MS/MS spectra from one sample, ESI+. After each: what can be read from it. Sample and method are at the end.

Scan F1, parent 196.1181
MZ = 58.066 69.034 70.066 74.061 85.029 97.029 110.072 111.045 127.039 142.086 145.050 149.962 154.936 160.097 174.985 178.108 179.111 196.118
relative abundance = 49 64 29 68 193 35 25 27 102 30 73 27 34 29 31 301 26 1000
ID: Ion C7H18NO5+, likely [M+H]+ of C7H17NO5; structure open. tR 0.2 min.
Structure candidates for C7H17NO5 [M+H]+, most likely first: meglumine, CNCC(O)C(O)C(O)C(O)CO: 0.25; other: 0.75
Annotated peaks: 196.118 precursor; 178.108 C7H16NO4+; 160.097 C7H14NO3+; 142.086 C7H12NO2+; 111.045 C6H7O2+; 97.029 C5H5O2+; 85.029 C4H5O2+; 74.061 C3H8NO+; 70.066 C4H8N+; 69.034 C4H5O+; 58.066 C3H8N+

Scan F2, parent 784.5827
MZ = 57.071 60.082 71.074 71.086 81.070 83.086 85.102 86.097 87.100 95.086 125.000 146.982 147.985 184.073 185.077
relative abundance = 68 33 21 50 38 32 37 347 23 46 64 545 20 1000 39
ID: Ion formula C42H84NNaO8P+; adduct and structure open. tR 7.0 min.
Annotated peaks: 146.982 C2H5NaO4P+; 95.086 C7H11+; 86.097 C5H12N+; 71.086 C5H11+; 57.071 C4H9+

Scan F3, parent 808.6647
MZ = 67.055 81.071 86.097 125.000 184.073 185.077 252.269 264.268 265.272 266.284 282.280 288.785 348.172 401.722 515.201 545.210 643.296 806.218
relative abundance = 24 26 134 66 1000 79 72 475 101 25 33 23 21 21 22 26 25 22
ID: hexosylceramide; HexCer 18:1;O2/24:2; C48H89NO8; [M+H]+. tR 7.5 min.
Annotated peaks: 264.268 C18H34N+; 252.269 C17H34N+

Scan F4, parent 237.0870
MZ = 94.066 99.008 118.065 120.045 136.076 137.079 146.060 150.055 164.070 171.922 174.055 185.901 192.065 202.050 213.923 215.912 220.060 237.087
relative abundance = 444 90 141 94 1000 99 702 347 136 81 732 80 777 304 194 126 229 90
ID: [M+H]+ of C11H12N2O4. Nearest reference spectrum Formylkynurenine, NC(CC(=O)c1ccccc1NC=O)C(=O)O; the fit is partial, so an isomer is as likely. tR 0.5 min.
Annotated peaks: 237.087 precursor; 220.060 C11H10NO4+; 202.050 C11H8NO3+; 192.065 C10H10NO3+; 174.055 C10H8NO2+; 164.070 C9H10NO2+; 150.055 C8H8NO2+; 146.060 C9H8NO+; 136.076 C8H10NO+; 120.045 C7H6NO+; 118.065 C8H8N+; 99.008 C4H3O3+; 94.066 C6H8N+

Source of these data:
Mass spectrometer: Q Exactive
Study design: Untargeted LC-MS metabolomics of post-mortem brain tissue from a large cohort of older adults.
Run type: blank
Study: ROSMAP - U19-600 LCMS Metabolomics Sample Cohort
